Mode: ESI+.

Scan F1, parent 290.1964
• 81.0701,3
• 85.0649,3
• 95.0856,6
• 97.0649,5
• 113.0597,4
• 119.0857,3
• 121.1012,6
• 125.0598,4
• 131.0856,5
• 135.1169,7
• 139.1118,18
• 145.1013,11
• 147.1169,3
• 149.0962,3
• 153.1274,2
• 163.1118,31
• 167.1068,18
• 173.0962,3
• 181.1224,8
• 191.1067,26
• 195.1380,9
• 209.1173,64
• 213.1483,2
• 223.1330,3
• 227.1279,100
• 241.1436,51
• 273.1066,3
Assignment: Likely formula C14H24O5 ([M+NH4]+, ion C14H28NO5+). (p = 0.99). Retention 8.6 min.

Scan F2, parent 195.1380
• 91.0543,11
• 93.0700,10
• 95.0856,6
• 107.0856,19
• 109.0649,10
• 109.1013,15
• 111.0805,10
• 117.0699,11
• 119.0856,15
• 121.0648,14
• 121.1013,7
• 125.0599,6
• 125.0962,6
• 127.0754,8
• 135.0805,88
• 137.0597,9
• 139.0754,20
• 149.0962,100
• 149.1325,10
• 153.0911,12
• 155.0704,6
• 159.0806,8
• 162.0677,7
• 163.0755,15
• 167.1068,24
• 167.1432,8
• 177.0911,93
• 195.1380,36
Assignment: Composition C12H19O2+; not identified further. (p = 1.00). Retention 8.7 min.

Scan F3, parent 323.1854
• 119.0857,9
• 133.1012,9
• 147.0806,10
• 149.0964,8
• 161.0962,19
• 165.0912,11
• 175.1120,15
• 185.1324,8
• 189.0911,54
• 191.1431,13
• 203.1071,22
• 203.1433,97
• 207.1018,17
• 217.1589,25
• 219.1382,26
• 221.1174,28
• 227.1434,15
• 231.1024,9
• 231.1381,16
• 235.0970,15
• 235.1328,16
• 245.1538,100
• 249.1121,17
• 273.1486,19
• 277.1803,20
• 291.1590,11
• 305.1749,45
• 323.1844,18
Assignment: Composition C18H27O5+; not identified further. (p = 0.99). Retention 8.7 min.

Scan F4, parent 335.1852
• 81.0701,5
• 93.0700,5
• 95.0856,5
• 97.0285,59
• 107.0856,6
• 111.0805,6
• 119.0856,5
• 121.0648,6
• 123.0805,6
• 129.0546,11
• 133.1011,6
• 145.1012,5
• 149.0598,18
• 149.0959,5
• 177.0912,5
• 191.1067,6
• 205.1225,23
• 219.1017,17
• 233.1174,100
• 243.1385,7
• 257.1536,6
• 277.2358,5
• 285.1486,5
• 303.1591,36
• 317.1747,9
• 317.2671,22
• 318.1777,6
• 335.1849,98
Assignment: Composition C19H27O5+; not identified further. (p = 1.00). Retention 8.6 min.

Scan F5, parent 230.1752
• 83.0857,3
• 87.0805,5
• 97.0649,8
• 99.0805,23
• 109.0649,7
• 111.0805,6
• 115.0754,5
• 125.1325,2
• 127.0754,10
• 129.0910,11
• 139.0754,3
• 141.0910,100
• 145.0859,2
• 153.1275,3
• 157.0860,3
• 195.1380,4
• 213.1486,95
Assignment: Composition C12H24NO3+; not identified further. (p = 1.00). Retention 8.6 min.

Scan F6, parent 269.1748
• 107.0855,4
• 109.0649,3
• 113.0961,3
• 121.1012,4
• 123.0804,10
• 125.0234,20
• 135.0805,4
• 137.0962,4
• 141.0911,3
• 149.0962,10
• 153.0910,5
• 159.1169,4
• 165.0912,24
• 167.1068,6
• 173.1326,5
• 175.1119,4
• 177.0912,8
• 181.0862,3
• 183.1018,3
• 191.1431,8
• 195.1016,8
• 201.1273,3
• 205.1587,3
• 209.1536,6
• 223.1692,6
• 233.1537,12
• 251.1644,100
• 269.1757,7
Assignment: Likely formula C15H24O4 ([M+H]+, ion C15H25O4+). (p = 0.91). Retention 8.8 min.

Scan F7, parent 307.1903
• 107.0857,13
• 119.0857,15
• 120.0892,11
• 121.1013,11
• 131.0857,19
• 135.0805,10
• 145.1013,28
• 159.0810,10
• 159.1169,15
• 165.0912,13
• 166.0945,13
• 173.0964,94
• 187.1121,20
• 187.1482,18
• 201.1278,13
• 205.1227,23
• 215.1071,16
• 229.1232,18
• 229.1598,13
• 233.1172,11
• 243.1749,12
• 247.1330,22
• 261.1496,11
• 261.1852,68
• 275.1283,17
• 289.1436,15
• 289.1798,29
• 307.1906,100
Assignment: Composition C18H27O4+; not identified further. (p = 0.99). Retention 8.6 min.

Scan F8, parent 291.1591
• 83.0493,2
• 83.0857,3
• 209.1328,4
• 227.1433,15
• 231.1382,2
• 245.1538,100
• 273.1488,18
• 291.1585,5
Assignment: Composition C17H23O4+; not identified further. (p = 0.99). Retention 8.6 min.

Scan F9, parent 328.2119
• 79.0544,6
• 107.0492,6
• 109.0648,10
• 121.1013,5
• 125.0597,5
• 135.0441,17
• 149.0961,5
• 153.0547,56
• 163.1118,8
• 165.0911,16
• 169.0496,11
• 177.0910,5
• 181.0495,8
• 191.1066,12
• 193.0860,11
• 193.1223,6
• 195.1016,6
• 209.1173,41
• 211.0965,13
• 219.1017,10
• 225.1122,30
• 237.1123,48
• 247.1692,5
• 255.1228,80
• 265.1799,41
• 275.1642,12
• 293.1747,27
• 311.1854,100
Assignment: Likely formula C17H26O5 ([M+NH4]+, ion C17H30NO5+). (p = 0.98). Retention 8.6 min.

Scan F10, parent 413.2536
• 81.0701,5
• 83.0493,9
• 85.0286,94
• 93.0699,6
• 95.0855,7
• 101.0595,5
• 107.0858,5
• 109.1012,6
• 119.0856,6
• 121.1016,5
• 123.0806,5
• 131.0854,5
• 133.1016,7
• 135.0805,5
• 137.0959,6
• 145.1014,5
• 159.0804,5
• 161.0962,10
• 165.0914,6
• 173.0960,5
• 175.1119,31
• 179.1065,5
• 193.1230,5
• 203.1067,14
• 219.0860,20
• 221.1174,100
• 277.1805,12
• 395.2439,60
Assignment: Best ion formula, uncertain: C22H37O7+. (p = 0.80). Retention 8.6 min.

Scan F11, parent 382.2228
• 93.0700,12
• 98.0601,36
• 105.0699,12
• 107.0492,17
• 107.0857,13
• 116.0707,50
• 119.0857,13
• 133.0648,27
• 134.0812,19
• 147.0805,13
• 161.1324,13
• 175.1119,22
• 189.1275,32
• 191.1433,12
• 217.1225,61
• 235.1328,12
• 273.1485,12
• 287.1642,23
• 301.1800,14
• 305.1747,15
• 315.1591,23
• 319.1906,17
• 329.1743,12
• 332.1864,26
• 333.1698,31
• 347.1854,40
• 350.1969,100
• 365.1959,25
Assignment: Composition C20H32NO6+; not identified further. (p = 0.99). Retention 8.8 min.

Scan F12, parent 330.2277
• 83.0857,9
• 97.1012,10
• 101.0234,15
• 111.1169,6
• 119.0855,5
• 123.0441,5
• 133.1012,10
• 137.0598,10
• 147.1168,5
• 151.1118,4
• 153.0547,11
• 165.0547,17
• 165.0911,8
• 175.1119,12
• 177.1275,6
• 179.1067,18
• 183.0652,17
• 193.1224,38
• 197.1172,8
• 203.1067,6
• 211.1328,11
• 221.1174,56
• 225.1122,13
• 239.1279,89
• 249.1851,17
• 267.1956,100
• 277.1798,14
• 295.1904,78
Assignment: Likely formula C17H28O5 ([M+NH4]+, ion C17H32NO5+). (p = 0.96). Retention 8.7 min.

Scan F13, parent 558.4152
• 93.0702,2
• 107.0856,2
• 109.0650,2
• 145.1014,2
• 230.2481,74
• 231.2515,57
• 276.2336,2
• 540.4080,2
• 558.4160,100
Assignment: Composition C34H56NO5+; not identified further. (p = 0.91). Retention 8.8 min.

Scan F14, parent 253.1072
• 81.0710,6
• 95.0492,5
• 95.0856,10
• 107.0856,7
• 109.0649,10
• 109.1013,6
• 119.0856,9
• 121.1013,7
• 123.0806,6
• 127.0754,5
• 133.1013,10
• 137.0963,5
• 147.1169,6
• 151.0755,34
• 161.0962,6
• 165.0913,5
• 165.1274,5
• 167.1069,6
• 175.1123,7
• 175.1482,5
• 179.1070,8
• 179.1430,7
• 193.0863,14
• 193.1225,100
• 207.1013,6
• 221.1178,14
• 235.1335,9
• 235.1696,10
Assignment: Composition C13H17O5+; not identified further. (p = 0.99). Retention 8.8 min.

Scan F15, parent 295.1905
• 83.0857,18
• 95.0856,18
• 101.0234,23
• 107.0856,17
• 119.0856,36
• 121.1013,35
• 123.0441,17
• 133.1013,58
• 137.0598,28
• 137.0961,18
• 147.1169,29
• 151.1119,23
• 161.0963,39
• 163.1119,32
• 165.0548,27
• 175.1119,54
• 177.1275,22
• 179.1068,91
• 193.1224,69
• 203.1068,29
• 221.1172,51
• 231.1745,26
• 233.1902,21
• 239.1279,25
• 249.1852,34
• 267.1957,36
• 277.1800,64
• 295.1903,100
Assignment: Composition C17H27O4+; not identified further. (p = 0.99). Retention 8.7 min.

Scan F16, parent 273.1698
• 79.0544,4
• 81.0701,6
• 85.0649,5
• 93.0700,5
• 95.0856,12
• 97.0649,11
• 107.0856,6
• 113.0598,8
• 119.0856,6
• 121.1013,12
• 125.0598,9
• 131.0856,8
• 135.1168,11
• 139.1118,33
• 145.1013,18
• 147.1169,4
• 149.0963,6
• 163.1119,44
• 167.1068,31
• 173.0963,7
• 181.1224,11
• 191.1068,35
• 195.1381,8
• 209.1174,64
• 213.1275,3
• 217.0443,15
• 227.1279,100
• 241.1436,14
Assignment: Likely formula C14H24O5 ([M+H]+, ion C14H25O5+). (p = 1.00). Retention 8.7 min.

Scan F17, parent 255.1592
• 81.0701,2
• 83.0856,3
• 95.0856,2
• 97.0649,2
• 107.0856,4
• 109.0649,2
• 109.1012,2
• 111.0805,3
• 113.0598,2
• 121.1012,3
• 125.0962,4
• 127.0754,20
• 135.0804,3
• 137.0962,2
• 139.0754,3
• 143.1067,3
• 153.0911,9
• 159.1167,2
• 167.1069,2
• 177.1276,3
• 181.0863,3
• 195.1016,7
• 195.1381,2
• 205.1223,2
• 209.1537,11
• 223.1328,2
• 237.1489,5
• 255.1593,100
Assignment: Composition C14H23O4+; not identified further. (p = 0.99). Retention 8.7 min.

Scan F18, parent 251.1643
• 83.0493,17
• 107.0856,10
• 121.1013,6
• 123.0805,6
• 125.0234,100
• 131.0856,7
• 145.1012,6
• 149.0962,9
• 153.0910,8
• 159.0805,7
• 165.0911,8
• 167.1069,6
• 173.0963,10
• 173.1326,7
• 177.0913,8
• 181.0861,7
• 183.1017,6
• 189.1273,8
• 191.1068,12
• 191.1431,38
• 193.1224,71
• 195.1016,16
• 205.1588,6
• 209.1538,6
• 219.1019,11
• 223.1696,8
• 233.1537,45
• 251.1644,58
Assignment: Composition C15H23O3+; not identified further. (p = 1.00). Retention 8.7 min.

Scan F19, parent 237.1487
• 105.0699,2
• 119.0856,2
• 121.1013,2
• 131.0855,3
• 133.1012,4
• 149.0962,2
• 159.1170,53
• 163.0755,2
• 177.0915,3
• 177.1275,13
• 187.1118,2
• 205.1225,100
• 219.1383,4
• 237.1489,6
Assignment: Composition C14H21O3+; not identified further. (p = 1.00). Retention 8.7 min.

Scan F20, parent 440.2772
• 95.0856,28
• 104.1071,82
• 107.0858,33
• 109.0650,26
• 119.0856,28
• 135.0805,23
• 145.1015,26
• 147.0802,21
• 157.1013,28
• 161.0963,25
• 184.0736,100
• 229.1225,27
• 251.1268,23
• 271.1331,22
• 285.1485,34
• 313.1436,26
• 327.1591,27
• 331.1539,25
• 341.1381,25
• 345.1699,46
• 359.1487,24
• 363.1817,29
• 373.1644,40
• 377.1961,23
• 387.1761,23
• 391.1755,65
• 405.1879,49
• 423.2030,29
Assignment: Lipid: LPC 12:0 (C20H42NO7P, [M+H]+). Retention 8.6 min.

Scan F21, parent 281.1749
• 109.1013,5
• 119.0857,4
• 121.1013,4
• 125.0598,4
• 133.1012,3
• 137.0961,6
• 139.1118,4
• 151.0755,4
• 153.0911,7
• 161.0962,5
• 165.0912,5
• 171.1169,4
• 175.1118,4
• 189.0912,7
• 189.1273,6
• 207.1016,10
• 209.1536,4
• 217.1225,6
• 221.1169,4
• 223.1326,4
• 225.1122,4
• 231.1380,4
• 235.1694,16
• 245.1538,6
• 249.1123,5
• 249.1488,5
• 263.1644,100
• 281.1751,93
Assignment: Composition C16H25O4+; not identified further. (p = 1.00). Retention 8.6 min.

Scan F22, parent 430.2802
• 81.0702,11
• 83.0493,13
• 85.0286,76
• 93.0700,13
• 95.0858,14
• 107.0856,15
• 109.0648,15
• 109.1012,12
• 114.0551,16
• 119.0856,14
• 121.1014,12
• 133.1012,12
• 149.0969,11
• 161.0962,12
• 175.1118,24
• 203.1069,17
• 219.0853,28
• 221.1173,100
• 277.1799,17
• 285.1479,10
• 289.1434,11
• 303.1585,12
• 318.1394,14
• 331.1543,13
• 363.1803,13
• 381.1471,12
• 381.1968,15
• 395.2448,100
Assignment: Composition C22H40NO7+; not identified further. (p = 0.91). Retention 8.6 min.

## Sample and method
Source given for the study: Ocean Environmental Samples
Instrument: Q Exactive
Method: Q Exactive LC-MS
Data set: 220420 PlumesBlooms EnvMetabOrbi
Tags: Ocean
